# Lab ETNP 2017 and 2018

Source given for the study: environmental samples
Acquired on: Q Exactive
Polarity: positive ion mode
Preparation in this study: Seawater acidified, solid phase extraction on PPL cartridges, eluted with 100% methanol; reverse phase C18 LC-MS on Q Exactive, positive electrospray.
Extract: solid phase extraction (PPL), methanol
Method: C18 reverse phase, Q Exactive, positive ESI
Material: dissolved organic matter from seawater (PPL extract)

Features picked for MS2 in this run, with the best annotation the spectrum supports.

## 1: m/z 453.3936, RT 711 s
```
81.0700  67.4 <C6H9+>
83.0856  31.1 <C6H11+>
95.0855  64.0 <C7H11+>
109.1012  51.7 <C8H13+>
121.1011  54.4 <C9H13+>
123.1167  30.2 <C9H15+>
135.1167  48.5 <C10H15+>
389.3422  100.0 <C26H45O2+ loss of C2H8O2>
403.3576  30.6 <C27H47O2+ loss of CH6O2>
421.3670  37.1 <C27H49O3+ loss of CH4O>
```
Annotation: C28H53O4+; most likely C28H52O4 as [M+H]+. No structure assigned. Likely class: Fatty Acyls.
Chance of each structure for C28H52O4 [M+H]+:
- dimethyl hexacos-13-enedioate, COC(=O)CCCCCCCCCCCC=CCCCCCCCCCCCC(=O)OC (0.45)
- other (0.55)

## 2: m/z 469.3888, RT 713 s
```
81.0700  40.8 <C6H9+>
95.0856  50.4 <C7H11+>
97.1012  15.6 <C7H13+>
109.1011  37.7 <C8H13+>
121.1011  23.4 <C9H13+>
123.1169  22.2 <C9H15+>
135.1170  19.8 <C10H15+>
377.3413  14.5 <C25H45O2+ loss of C3H8O3>
387.3253  80.7 <C26H43O2+ loss of C2H10O3>
405.3360  100.0 <C26H45O3+ loss of C2H8O2>
```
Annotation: Ion formula C28H53O5+; adduct and structure open. This ion alone may not settle the call.

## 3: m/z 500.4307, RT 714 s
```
81.0700  63.0 <C6H9+>
95.0855  72.3 <C7H11+>
109.1012  64.6 <C8H13+>
123.1169  41.7 <C9H15+>
135.1166  37.7 <C10H15+>
401.3419  91.7 <C27H45O2+ loss of C2H13NO3>
415.3557  37.9 <C28H47O2+ loss of CH11NO3>
419.3516  100.0 <C27H47O3+ loss of C2H11NO2>
433.3675  55.8 <C28H49O3+ loss of CH9NO2>
451.3784  36.8 <C28H51O4+ loss of CH7NO>
```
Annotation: C29H58NO5+; most likely C29H54O5 as [M+NH4]+. No structure assigned.

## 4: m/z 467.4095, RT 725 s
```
81.0700  67.3 <C6H9+>
83.0857  32.3 <C6H11+>
93.0698  26.6 <C7H9+>
95.0855  69.4 <C7H11+>
109.1011  45.4 <C8H13+>
121.1012  48.3 <C9H13+>
123.1168  28.7 <C9H15+>
135.1168  49.2 <C10H15+>
403.3569  100.0 <C27H47O2+ loss of C2H8O2>
435.3835  34.5 <C28H51O3+ loss of CH4O>
```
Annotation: C29H55O4+; most likely C29H54O4 as [M+H]+. No structure assigned. Likely class: Fatty Acyls.

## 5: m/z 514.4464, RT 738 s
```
81.0700  38.1 <C6H9+>
95.0856  49.3 <C7H11+>
109.1012  31.4 <C8H13+>
121.1012  31.8 <C9H13+>
135.1167  26.7 <C10H15+>
397.3471  29.7 <C28H45O+>
415.3569  98.3 <C28H47O2+ loss of C2H13NO3>
429.3732  27.7 <C29H49O2+ loss of CH11NO3>
433.3674  100.0 <C28H49O3+ loss of C2H11NO2>
447.3846  49.0 <C29H51O3+ loss of CH9NO2>
```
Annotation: C30H60NO5+; most likely C30H56O5 as [M+NH4]+. No structure assigned.

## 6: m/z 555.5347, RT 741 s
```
81.0699  55.0 <C6H9+>
83.0855  68.8 <C6H11+>
93.0700  23.1 <C7H9+>
95.0854  60.0 <C7H11+>
97.1012  100.0 <C7H13+>
109.1012  36.3 <C8H13+>
111.1169  48.2 <C8H15+>
135.1164  30.3 <C10H15+>
149.1324  21.2 <C11H17+>
487.4873  44.8 <C34H63O+ loss of CH8O3>
```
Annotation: Ion formula C35H71O4+; adduct and structure open.

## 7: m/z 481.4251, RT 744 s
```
81.0700  54.8 <C6H9+>
93.0699  20.6 <C7H9+>
95.0855  59.1 <C7H11+>
97.1013  23.8 <C7H13+>
109.1011  42.7 <C8H13+>
121.1009  34.6 <C9H13+>
123.1164  21.2 <C9H15+>
135.1167  39.6 <C10H15+>
417.3729  100.0 <C28H49O2+ loss of C2H8O2>
449.3976  35.9 <C29H53O3+ loss of CH4O>
```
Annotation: C30H57O4+; most likely C30H56O4 as [M+H]+. No structure assigned.

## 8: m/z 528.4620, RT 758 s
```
81.0702  45.4 <C6H9+>
95.0856  53.8 <C7H11+>
109.1010  33.1 <C8H13+>
121.1011  30.7 <C9H13+>
123.1168  27.6 <C9H15+>
411.3625  30.4 <C29H47O+>
429.3727  82.4 <C29H49O2+ loss of C2H13NO3>
443.3885  24.6 <C30H51O2+ loss of CH11NO3>
447.3836  100.0 <C29H51O3+ loss of C2H11NO2>
461.4024  50.0
```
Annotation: C31H62NO5+; most likely C31H58O5 as [M+NH4]+. No structure assigned.

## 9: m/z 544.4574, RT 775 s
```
81.0700  34.5 <C6H9+>
95.0855  38.1 <C7H11+>
109.1011  24.5 <C8H13+>
121.1014  37.7 <C9H13+>
395.3318  24.7
403.3580  26.1
413.3422  68.3 <C28H45O2+>
431.3513  64.3 <C28H47O3+>
445.3661  100.0 <C29H49O3+ loss of C2H13NO3>
463.3757  52.2 <C29H51O4+ loss of C2H11NO2>
```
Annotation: C31H62NO6+; most likely C31H58O6 as [M+NH4]+. No structure assigned.
